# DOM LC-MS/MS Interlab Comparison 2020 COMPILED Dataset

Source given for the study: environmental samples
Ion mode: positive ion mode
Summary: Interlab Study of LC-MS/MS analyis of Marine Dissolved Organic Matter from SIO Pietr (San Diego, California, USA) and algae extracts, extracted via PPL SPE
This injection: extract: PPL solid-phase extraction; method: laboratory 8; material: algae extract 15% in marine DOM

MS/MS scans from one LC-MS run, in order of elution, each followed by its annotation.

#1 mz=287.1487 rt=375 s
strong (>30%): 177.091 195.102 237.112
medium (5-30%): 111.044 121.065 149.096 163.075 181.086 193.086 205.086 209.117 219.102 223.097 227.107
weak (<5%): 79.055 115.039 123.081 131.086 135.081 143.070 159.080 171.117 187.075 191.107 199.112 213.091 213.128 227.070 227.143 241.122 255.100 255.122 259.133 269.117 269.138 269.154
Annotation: C14H23O6+; most likely C14H22O6 as [M+H]+. No structure assigned. Estimated probability 0.96.
Peak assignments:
111.044 C6H7O2+ (C8H16O4 lost)
121.065 C8H9O+ (C6H14O5 lost)
135.081 C9H11O+ (C5H12O5 lost)
149.096 C10H13O+ (C4H10O5 lost)
177.091 C11H13O2+ (C3H10O4 lost)
181.086 C10H13O3+ (C4H10O3 lost)
187.075 C12H11O2+ (C2H12O4 lost)
193.086 C11H13O3+ (C3H10O3 lost)
195.102 C11H15O3+ (C3H8O3 lost)
205.086 C12H13O3+ (C2H10O3 lost)
209.117 C12H17O3+ (C2H6O3 lost)
219.102 C13H15O3+ (CH8O3 lost)
223.097 C12H15O4+ (C2H8O2 lost)
237.112 C13H17O4+ (CH6O2 lost)
269.138 C14H21O5+ (H2O lost)

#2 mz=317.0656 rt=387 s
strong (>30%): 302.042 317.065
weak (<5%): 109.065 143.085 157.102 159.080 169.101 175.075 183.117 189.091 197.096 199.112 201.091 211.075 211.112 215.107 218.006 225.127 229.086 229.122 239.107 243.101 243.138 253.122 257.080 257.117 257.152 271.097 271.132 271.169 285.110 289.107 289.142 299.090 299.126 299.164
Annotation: Ion formula C16H13O7+; adduct and structure open. Estimated probability 0.99.
Peak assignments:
302.042 C15H10O7+•
317.065 precursor

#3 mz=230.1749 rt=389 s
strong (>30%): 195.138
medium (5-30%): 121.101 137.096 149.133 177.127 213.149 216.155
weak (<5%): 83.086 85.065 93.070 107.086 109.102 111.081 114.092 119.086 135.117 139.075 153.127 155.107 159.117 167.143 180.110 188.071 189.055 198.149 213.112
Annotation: Level 3: related to the [M+NH4]+ ion of gamma-Decalactone, CCCCCCC1CCC(=O)O1, with +C2H2O (+42.0106 Da). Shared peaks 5, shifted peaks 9. That gives C12H20O3 ([M+NH4]+). Treat the relationship as a lead only.
Peak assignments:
83.086 C6H11+ (C6H13NO3 lost)
93.070 C7H9+ (C5H15NO3 lost)
107.086 C8H11+ (C4H13NO3 lost)
109.102 C8H13+ (C4H11NO3 lost)
111.081 C7H11O+ (C5H13NO2 lost)
135.117 C10H15+ (C2H9NO3 lost)
137.096 C9H13O+ (C3H11NO2 lost)
153.127 C10H17O+ (C2H7NO2 lost)
155.107 C9H15O2+ (C3H9NO lost)
177.127 C12H17O+ (2 H2O + NH3 lost)
195.138 C12H19O2+ (H2O + NH3 lost)
213.149 C12H21O3+ (NH3 lost)

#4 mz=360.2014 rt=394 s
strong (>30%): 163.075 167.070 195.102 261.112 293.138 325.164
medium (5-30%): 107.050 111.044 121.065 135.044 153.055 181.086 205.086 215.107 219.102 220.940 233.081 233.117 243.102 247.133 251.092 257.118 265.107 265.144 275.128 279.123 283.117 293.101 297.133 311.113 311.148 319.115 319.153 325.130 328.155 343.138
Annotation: C17H30NO7+; most likely C17H26O7 as [M+NH4]+. No structure assigned. Estimated probability 0.99.
Peak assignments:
107.050 C7H7O+
111.044 C6H7O2+
121.065 C8H9O+
135.044 C8H7O2+
153.055 C8H9O3+
163.075 C10H11O2+ (C7H19NO5 lost)
167.070 C9H11O3+ (C8H19NO4 lost)
181.086 C10H13O3+ (C7H17NO4 lost)
195.102 C11H15O3+ (C6H15NO4 lost)
215.107 C14H15O2+ (C3H15NO5 lost)
233.117 C14H17O3+ (C3H13NO4 lost)
243.102 C15H15O3+ (C2H15NO4 lost)
247.133 C15H19O3+ (C2H11NO4 lost)
257.118 C16H17O3+ (CH13NO4 lost)
261.112 C15H17O4+ (C2H13NO3 lost)
265.107 C14H17O5+ (C3H13NO2 lost)
265.144 C15H21O4+ (C2H9NO3 lost)
275.128 C16H19O4+ (CH11NO3 lost)
279.123 C15H19O5+ (C2H11NO2 lost)
293.138 C16H21O5+ (CH9NO2 lost)
297.133 C15H21O6+ (C2H9NO lost)
325.164 C17H25O6+ (H2O + NH3 lost)

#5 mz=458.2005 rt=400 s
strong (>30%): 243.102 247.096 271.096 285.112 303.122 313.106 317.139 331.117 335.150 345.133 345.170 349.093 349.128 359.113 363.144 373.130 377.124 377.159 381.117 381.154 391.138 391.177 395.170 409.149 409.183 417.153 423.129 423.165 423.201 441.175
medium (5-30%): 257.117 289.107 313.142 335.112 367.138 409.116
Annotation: C21H32NO10+; most likely C21H28O10 as [M+NH4]+. No structure assigned. Estimated probability 0.94.
Peak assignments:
243.102 C15H15O3+
247.096 C14H15O4+
317.139 C18H21O5+ (C3H11NO5 lost)
331.117 C18H19O6+ (C3H13NO4 lost)
335.150 C18H23O6+ (C3H9NO4 lost)
345.133 C19H21O6+ (C2H11NO4 lost)
345.170 C20H25O5+ (CH7NO5 lost)
349.128 C18H21O7+ (C3H11NO3 lost)
359.113 C19H19O7+ (C2H13NO3 lost)
363.144 C19H23O7+ (C2H9NO3 lost)
373.130 C20H21O7+ (CH11NO3 lost)
377.124 C19H21O8+ (C2H11NO2 lost)
381.154 C19H25O8+ (C2H7NO2 lost)
395.170 C20H27O8+ (CH5NO2 lost)
409.149 C20H25O9+ (CH7NO lost)
423.165 C21H27O9+ (H2O + NH3 lost)
441.175 C21H29O10+ (NH3 lost)

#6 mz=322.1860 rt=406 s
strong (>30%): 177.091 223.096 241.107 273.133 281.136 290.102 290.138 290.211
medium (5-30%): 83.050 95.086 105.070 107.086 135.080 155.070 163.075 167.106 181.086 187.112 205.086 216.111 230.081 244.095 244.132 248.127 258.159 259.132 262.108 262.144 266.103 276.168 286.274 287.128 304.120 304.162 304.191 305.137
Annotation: C14H28NO7+; most likely C14H24O7 as [M+NH4]+. No structure assigned. Estimated probability 0.97.
Peak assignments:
83.050 C5H7O+
95.086 C7H11+
105.070 C8H9+
107.086 C8H11+
135.080 C9H11O+ (C5H17NO6 lost)
155.070 C8H11O3+ (C6H17NO4 lost)
163.075 C10H11O2+ (C4H17NO5 lost)
167.106 C10H15O2+ (C4H13NO5 lost)
177.091 C11H13O2+ (C3H15NO5 lost)
187.112 C13H15O+ (CH13NO6 lost)
205.086 C12H13O3+ (C2H15NO4 lost)
223.096 C12H15O4+ (C2H13NO3 lost)
241.107 C12H17O5+ (C2H11NO2 lost)
244.095 C11H16O6+•
273.133 C13H21O6+ (CH7NO lost)

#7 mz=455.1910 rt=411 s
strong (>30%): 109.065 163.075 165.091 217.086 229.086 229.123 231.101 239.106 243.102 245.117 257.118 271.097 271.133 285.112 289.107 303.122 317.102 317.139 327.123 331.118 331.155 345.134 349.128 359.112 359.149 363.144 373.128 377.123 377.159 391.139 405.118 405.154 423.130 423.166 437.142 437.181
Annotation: C22H31O10+; most likely C22H30O10 as [M+H]+. No structure assigned. Estimated probability 0.86.
Peak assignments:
109.065 C7H9O+
163.075 C10H11O2+
165.091 C10H13O2+
217.086 C13H13O3+
229.086 C14H13O3+
229.123 C15H17O2+
231.101 C14H15O3+
239.106 C16H15O2+
243.102 C15H15O3+
245.117 C15H17O3+
257.118 C16H17O3+ (C6H14O7 lost)
271.133 C17H19O3+ (C5H12O7 lost)
289.107 C16H17O5+ (C6H14O5 lost)
317.139 C18H21O5+ (C4H10O5 lost)
327.123 C19H19O5+ (C3H12O5 lost)
331.155 C19H23O5+ (C3H8O5 lost)
345.134 C19H21O6+ (C3H10O4 lost)
349.128 C18H21O7+ (C4H10O3 lost)
359.149 C20H23O6+ (C2H8O4 lost)
363.144 C19H23O7+ (C3H8O3 lost)
373.128 C20H21O7+ (C2H10O3 lost)
377.123 C19H21O8+ (C3H10O2 lost)
377.159 C20H25O7+ (C2H6O3 lost)
391.139 C20H23O8+ (C2H8O2 lost)
405.154 C21H25O8+ (CH6O2 lost)
423.166 C21H27O9+ (CH4O lost)
437.181 C22H29O9+ (H2O lost)

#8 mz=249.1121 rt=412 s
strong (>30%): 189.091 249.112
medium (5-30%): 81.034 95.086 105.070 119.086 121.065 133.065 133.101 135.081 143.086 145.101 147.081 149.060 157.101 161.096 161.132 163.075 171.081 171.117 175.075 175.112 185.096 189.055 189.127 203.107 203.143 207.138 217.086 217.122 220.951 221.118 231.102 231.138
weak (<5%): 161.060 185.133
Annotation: Ion formula C14H17O4+; adduct and structure open. Estimated probability 1.00.
Peak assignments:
81.034 C5H5O+ (C9H12O3 lost)
95.086 C7H11+ (C7H6O4 lost)
105.070 C8H9+ (C6H8O4 lost)
119.086 C9H11+ (C5H6O4 lost)
121.065 C8H9O+ (C6H8O3 lost)
133.065 C9H9O+ (C5H8O3 lost)
133.101 C10H13+ (C4H4O4 lost)
135.081 C9H11O+ (C5H6O3 lost)
143.086 C11H11+ (C3H6O4 lost)
145.101 C11H13+ (C3H4O4 lost)
147.081 C10H11O+ (C4H6O3 lost)
149.060 C9H9O2+ (C5H8O2 lost)
157.101 C12H13+ (C2H4O4 lost)
161.060 C10H9O2+ (C4H8O2 lost)
161.096 C11H13O+ (C3H4O3 lost)
161.132 C12H17+ (C2O4 lost)
163.075 C10H11O2+ (C4H6O2 lost)
171.081 C12H11O+ (C2H6O3 lost)
171.117 C13H15+ (CH2O4 lost)
175.075 C11H11O2+ (C3H6O2 lost)
175.112 C12H15O+ (C2H2O3 lost)
185.096 C13H13O+ (CH2O2 + H2O lost)
189.055 C11H9O3+ (C3H8O lost)
189.091 C12H13O2+ (C2H4O2 lost)
203.107 C13H15O2+ (CH2O2 lost)
217.086 C13H13O3+ (CH4O lost)
221.118 C13H17O3+ (CO lost)
231.102 C14H15O3+ (H2O lost)
249.112 precursor

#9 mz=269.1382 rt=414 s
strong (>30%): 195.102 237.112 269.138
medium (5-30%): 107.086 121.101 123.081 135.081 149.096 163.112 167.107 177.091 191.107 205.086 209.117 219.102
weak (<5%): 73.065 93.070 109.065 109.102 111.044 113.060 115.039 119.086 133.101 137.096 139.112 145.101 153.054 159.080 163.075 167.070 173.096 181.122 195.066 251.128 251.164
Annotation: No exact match. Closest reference: Methyl jasmonate, CCC=CCC1C(=O)CCC1CC(=O)OC ([M+H]+ 225.1485), shifted by +43.9898 (+CO2). (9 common, 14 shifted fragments) Likely C14H20O5, observed as [M+H]+. The scaffold is a hypothesis.
Peak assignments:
93.070 C7H9+ (C7H12O5 lost)
107.086 C8H11+ (C6H10O5 lost)
109.065 C7H9O+ (C7H12O4 lost)
109.102 C8H13+ (C6H8O5 lost)
111.044 C6H7O2+ (C8H14O3 lost)
113.060 C6H9O2+ (C8H12O3 lost)
119.086 C9H11+ (C5H10O5 lost)
121.101 C9H13+ (C5H8O5 lost)
123.081 C8H11O+ (C6H10O4 lost)
133.101 C10H13+ (C4H8O5 lost)
149.096 C10H13O+ (C4H8O4 lost)
153.054 C8H9O3+ (C6H12O2 lost)
163.075 C10H11O2+ (C4H10O3 lost)
167.070 C9H11O3+ (C5H10O2 lost)
167.107 C10H15O2+ (C4H6O3 lost)
177.091 C11H13O2+ (C3H8O3 lost)
191.107 C12H15O2+ (C2H6O3 lost)
195.066 C10H11O4+ (C4H10O lost)
195.102 C11H15O3+ (C3H6O2 lost)
209.117 C12H17O3+ (C2H4O2 lost)
219.102 C13H15O3+ (CH6O2 lost)
237.112 C13H17O4+ (CH4O lost)
251.128 C14H19O4+ (H2O lost)
269.138 precursor

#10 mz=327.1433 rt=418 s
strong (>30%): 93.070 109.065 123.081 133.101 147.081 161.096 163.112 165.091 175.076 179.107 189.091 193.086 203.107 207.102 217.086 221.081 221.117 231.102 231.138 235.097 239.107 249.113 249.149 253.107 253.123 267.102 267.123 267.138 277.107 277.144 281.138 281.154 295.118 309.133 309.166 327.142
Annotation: C16H23O7+; most likely C16H22O7 as [M+H]+. No structure assigned. Estimated probability 0.70.
Peak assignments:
93.070 C7H9+
109.065 C7H9O+
123.081 C8H11O+
133.101 C10H13+ (C6H10O7 lost)
147.081 C10H11O+ (C6H12O6 lost)
161.096 C11H13O+ (C5H10O6 lost)
163.112 C11H15O+ (C5H8O6 lost)
165.091 C10H13O2+ (C6H10O5 lost)
175.076 C11H11O2+ (C5H12O5 lost)
179.107 C11H15O2+ (C5H8O5 lost)
189.091 C12H13O2+ (C4H10O5 lost)
193.086 C11H13O3+ (C5H10O4 lost)
203.107 C13H15O2+ (C3H8O5 lost)
207.102 C12H15O3+ (C4H8O4 lost)
217.086 C13H13O3+ (C3H10O4 lost)
221.081 C12H13O4+ (C4H10O3 lost)
221.117 C13H17O3+ (C3H6O4 lost)
231.102 C14H15O3+ (C2H8O4 lost)
231.138 C15H19O2+ (CH4O5 lost)
235.097 C13H15O4+ (C3H8O3 lost)
249.113 C14H17O4+ (C2H6O3 lost)
249.149 C15H21O3+ (CH2O4 lost)
253.107 C13H17O5+ (C3H6O2 lost)
267.123 C14H19O5+ (C2H4O2 lost)
277.107 C15H17O5+ (CH6O2 lost)
281.138 C15H21O5+ (CH2O2 lost)
295.118 C15H19O6+ (CH4O lost)
309.133 C16H21O6+ (H2O lost)
327.142 precursor

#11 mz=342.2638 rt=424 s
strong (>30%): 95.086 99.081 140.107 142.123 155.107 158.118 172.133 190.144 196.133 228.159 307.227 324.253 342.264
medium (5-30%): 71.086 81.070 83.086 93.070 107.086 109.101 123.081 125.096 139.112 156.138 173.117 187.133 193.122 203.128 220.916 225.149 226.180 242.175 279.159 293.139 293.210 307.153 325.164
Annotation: Ion formula probably C19H36NO4+. Estimated probability 0.89.
Peak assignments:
71.086 C5H11+
81.070 C6H9+
83.086 C6H11+
93.070 C7H9+
95.086 C7H11+
99.081 C6H11O+
107.086 C8H11+
109.101 C8H13+
123.081 C8H11O+
125.096 C8H13O+
139.112 C9H15O+
140.107 C8H14NO+
142.123 C8H16NO+
155.107 C9H15O2+ (C10H21NO2 lost)
156.138 C9H18NO+ (C10H18O3 lost)
158.118 C8H16NO2+ (C11H20O2 lost)
172.133 C9H18NO2+ (C10H18O2 lost)
173.117 C9H17O3+ (C10H19NO lost)
187.133 C10H19O3+ (C9H17NO lost)
190.144 C9H20NO3+ (C10H16O lost)
196.133 C11H18NO2+ (C8H18O2 lost)
203.128 C10H19O4+ (C9H17N lost)
225.149 C13H21O3+ (C6H15NO lost)
226.180 C13H24NO2+ (C6H12O2 lost)
228.159 C12H22NO3+ (C7H14O lost)
242.175 C13H24NO3+ (C6H12O lost)
307.227 C19H31O3+ (H2O + NH3 lost)
324.253 C19H34NO3+ (H2O lost)
342.264 precursor

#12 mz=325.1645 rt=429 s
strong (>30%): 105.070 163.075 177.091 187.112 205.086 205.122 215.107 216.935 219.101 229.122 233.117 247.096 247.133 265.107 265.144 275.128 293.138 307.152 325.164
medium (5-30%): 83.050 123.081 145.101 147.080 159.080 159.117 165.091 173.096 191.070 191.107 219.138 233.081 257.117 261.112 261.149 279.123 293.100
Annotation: C17H25O6+; most likely C17H24O6 as [M+H]+. No structure assigned. Estimated probability 0.84.
Peak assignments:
83.050 C5H7O+
105.070 C8H9+
123.081 C8H11O+
145.101 C11H13+ (C6H12O6 lost)
147.080 C10H11O+ (C7H14O5 lost)
159.080 C11H11O+ (C6H14O5 lost)
159.117 C12H15+ (C5H10O6 lost)
163.075 C10H11O2+ (C7H14O4 lost)
165.091 C10H13O2+ (C7H12O4 lost)
173.096 C12H13O+ (C5H12O5 lost)
177.091 C11H13O2+ (C6H12O4 lost)
187.112 C13H15O+ (C4H10O5 lost)
191.070 C11H11O3+ (C6H14O3 lost)
191.107 C12H15O2+ (C5H10O4 lost)
205.086 C12H13O3+ (C5H12O3 lost)
205.122 C13H17O2+ (C4H8O4 lost)
215.107 C14H15O2+ (C3H10O4 lost)
219.101 C13H15O3+ (C4H10O3 lost)
219.138 C14H19O2+ (C3H6O4 lost)
229.122 C15H17O2+ (C2H8O4 lost)
233.117 C14H17O3+ (C3H8O3 lost)
247.096 C14H15O4+ (C3H10O2 lost)
247.133 C15H19O3+ (C2H6O3 lost)
261.112 C15H17O4+ (C2H8O2 lost)
261.149 C16H21O3+ (CH2O2 + H2O lost)
265.107 C14H17O5+ (C3H8O lost)
265.144 C15H21O4+ (C2H4O2 lost)
275.128 C16H19O4+ (CH6O2 lost)
279.123 C15H19O5+ (C2H6O lost)
293.138 C16H21O5+ (CH4O lost)
325.164 precursor

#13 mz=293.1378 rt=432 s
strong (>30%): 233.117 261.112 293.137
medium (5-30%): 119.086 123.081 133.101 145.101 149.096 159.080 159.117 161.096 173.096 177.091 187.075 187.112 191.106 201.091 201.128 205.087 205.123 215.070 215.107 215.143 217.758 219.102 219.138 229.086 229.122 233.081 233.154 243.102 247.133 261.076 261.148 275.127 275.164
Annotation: Ion formula C16H21O5+; adduct and structure open. Estimated probability 1.00.
Peak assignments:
119.086 C9H11+ (C7H10O5 lost)
123.081 C8H11O+ (C8H10O4 lost)
133.101 C10H13+ (C6H8O5 lost)
145.101 C11H13+ (C5H8O5 lost)
149.096 C10H13O+ (C6H8O4 lost)
159.080 C11H11O+ (C5H10O4 lost)
159.117 C12H15+ (C4H6O5 lost)
161.096 C11H13O+ (C5H8O4 lost)
173.096 C12H13O+ (C4H8O4 lost)
177.091 C11H13O2+ (C5H8O3 lost)
187.075 C12H11O2+ (C4H10O3 lost)
187.112 C13H15O+ (C3H6O4 lost)
191.106 C12H15O2+ (C4H6O3 lost)
201.091 C13H13O2+ (C3H8O3 lost)
201.128 C14H17O+ (C2H4O4 lost)
205.087 C12H13O3+ (C4H8O2 lost)
205.123 C13H17O2+ (C3H4O3 lost)
215.070 C13H11O3+ (C3H10O2 lost)
215.107 C14H15O2+ (C2H6O3 lost)
215.143 C15H19O+ (CH2O4 lost)
219.102 C13H15O3+ (C3H6O2 lost)
219.138 C14H19O2+ (C2H2O3 lost)
229.086 C14H13O3+ (C2H8O2 lost)
229.122 C15H17O2+ (CH2O2 + H2O lost)
233.081 C13H13O4+ (C3H8O lost)
233.117 C14H17O3+ (C2H4O2 lost)
243.102 C15H15O3+ (CH6O2 lost)
247.133 C15H19O3+ (CH2O2 lost)
261.112 C15H17O4+ (CH4O lost)
293.137 precursor

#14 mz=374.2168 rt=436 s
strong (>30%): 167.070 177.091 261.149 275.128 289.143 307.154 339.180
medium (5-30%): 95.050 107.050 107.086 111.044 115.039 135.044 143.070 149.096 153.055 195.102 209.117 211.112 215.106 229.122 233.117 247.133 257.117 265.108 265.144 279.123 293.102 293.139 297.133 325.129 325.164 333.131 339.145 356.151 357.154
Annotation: C18H32NO7+; most likely C18H28O7 as [M+NH4]+. No structure assigned. Estimated probability 0.99.
Peak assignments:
95.050 C6H7O+
107.050 C7H7O+
107.086 C8H11+
111.044 C6H7O2+
115.039 C5H7O3+
135.044 C8H7O2+
143.070 C7H11O3+
149.096 C10H13O+
153.055 C8H9O3+
167.070 C9H11O3+
177.091 C11H13O2+ (C7H19NO5 lost)
195.102 C11H15O3+ (C7H17NO4 lost)
209.117 C12H17O3+ (C6H15NO4 lost)
211.112 C15H15O+ (C3H17NO6 lost)
229.122 C15H17O2+ (C3H15NO5 lost)
247.133 C15H19O3+ (C3H13NO4 lost)
261.149 C16H21O3+ (C2H11NO4 lost)
265.144 C15H21O4+ (C3H11NO3 lost)
275.128 C16H19O4+ (C2H13NO3 lost)
279.123 C15H19O5+ (C3H13NO2 lost)
289.143 C17H21O4+ (CH11NO3 lost)
293.139 C16H21O5+ (C2H11NO2 lost)
297.133 C15H21O6+ (C3H11NO lost)
307.154 C17H23O5+ (CH9NO2 lost)
325.164 C17H25O6+ (CH7NO lost)
339.180 C18H27O6+ (H2O + NH3 lost)

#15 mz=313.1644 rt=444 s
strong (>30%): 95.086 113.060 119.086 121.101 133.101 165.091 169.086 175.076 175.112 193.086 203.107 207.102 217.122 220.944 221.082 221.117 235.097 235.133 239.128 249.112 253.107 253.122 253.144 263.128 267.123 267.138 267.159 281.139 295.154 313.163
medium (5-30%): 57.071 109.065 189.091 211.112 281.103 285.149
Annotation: C16H25O6+; most likely C16H24O6 as [M+H]+. No structure assigned. Estimated probability 0.91.
Peak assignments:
57.071 C4H9+
95.086 C7H11+
109.065 C7H9O+
113.060 C6H9O2+
119.086 C9H11+ (C7H14O6 lost)
121.101 C9H13+ (C7H12O6 lost)
133.101 C10H13+ (C6H12O6 lost)
165.091 C10H13O2+ (C6H12O4 lost)
169.086 C9H13O3+ (C7H12O3 lost)
175.112 C12H15O+ (C4H10O5 lost)
193.086 C11H13O3+ (C5H12O3 lost)
203.107 C13H15O2+ (C3H10O4 lost)
207.102 C12H15O3+ (C4H10O3 lost)
211.112 C15H15O+ (CH10O5 lost)
217.122 C14H17O2+ (C2H8O4 lost)
221.117 C13H17O3+ (C3H8O3 lost)
235.097 C13H15O4+ (C3H10O2 lost)
235.133 C14H19O3+ (C2H6O3 lost)
239.128 C13H19O4+ (C3H6O2 lost)
249.112 C14H17O4+ (C2H8O2 lost)
253.107 C13H17O5+ (C3H8O lost)
253.144 C14H21O4+ (C2H4O2 lost)
263.128 C15H19O4+ (CH6O2 lost)
267.123 C14H19O5+ (C2H6O lost)
267.159 C15H23O4+ (CH2O2 lost)
281.139 C15H21O5+ (CH4O lost)
295.154 C16H23O5+ (H2O lost)
313.163 precursor

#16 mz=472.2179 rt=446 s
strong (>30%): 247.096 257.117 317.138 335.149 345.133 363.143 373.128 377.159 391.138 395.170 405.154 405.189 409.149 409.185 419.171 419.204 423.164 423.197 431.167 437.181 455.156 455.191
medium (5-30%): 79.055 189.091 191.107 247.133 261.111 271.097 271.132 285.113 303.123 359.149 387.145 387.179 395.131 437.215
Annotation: C22H34NO10+; most likely C22H30O10 as [M+NH4]+. No structure assigned. Estimated probability 0.99.
Peak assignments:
79.055 C6H7+
189.091 C12H13O2+
191.107 C12H15O2+
247.133 C15H19O3+
257.117 C16H17O3+
335.149 C18H23O6+ (C4H11NO4 lost)
345.133 C19H21O6+ (C3H13NO4 lost)
359.149 C20H23O6+ (C2H11NO4 lost)
363.143 C19H23O7+ (C3H11NO3 lost)
373.128 C20H21O7+ (C2H13NO3 lost)
377.159 C20H25O7+ (C2H9NO3 lost)
387.145 C21H23O7+ (CH11NO3 lost)
395.170 C20H27O8+ (C2H7NO2 lost)
405.154 C21H25O8+ (CH9NO2 lost)
409.149 C20H25O9+ (C2H9NO lost)
419.171 C22H27O8+ (2 H2O + NH3 lost)
437.181 C22H29O9+ (H2O + NH3 lost)
455.191 C22H31O10+ (NH3 lost)

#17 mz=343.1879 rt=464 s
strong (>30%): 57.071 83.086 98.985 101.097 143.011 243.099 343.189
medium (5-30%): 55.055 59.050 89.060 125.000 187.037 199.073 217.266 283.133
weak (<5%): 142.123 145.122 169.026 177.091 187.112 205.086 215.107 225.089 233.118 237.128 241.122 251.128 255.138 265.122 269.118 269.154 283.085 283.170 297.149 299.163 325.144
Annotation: C14H32O7P+; most likely C14H31O7P as [M+H]+. No structure assigned. Estimated probability 0.94.
Peak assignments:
55.055 C4H7+
57.071 C4H9+
59.050 C3H7O+
83.086 C6H11+
89.060 C4H9O2+
98.985 H4O4P+
101.097 C6H13O+
125.000 C2H6O4P+
143.011 C2H8O5P+
169.026 C4H10O5P+ (C10H22O2 lost)
187.037 C4H12O6P+ (C10H20O lost)
199.073 C6H16O5P+ (C8H16O2 lost)
243.099 C8H20O6P+ (C6H12O lost)
299.163 C12H28O6P+ (C2H4O lost)
343.189 precursor
Ranked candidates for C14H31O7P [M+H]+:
bis(2-butoxyethyl) 2-hydroxyethyl phosphate, CCCCOCCOP(=O)(OCCO)OCCOCCCC: 30%
CCCCOCCOCCOP(=O)(O)OCCOCCCC (in silico): 11%
other: 59%

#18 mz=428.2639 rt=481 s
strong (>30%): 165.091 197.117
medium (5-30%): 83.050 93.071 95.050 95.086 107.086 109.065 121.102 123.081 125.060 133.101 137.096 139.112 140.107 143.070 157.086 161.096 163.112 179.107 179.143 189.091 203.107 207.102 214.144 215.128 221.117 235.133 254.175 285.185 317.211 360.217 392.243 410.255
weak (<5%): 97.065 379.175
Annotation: C22H38NO7+; most likely C22H37NO7 as [M+H]+. No structure assigned. Estimated probability 0.89.
Peak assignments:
83.050 C5H7O+
93.071 C7H9+
95.050 C6H7O+
95.086 C7H11+
97.065 C6H9O+
107.086 C8H11+
109.065 C7H9O+
121.102 C9H13+
123.081 C8H11O+
125.060 C7H9O2+
133.101 C10H13+
137.096 C9H13O+
139.112 C9H15O+
140.107 C8H14NO+
143.070 C7H11O3+
157.086 C8H13O3+
161.096 C11H13O+
163.112 C11H15O+
165.091 C10H13O2+
179.107 C11H15O2+
179.143 C12H19O+
189.091 C12H13O2+
197.117 C11H17O3+
203.107 C13H15O2+
207.102 C12H15O3+
214.144 C11H20NO3+
215.128 C11H19O4+
221.117 C13H17O3+
235.133 C14H19O3+ (C8H19NO4 lost)
254.175 C14H24NO3+ (C8H14O4 lost)
285.185 C19H25O2+ (C3H13NO5 lost)
317.211 C20H29O3+ (C2H9NO4 lost)
360.217 C21H30NO4+ (CH8O3 lost)
392.243 C22H34NO5+ (2 H2O lost)
410.255 C22H36NO6+ (H2O lost)
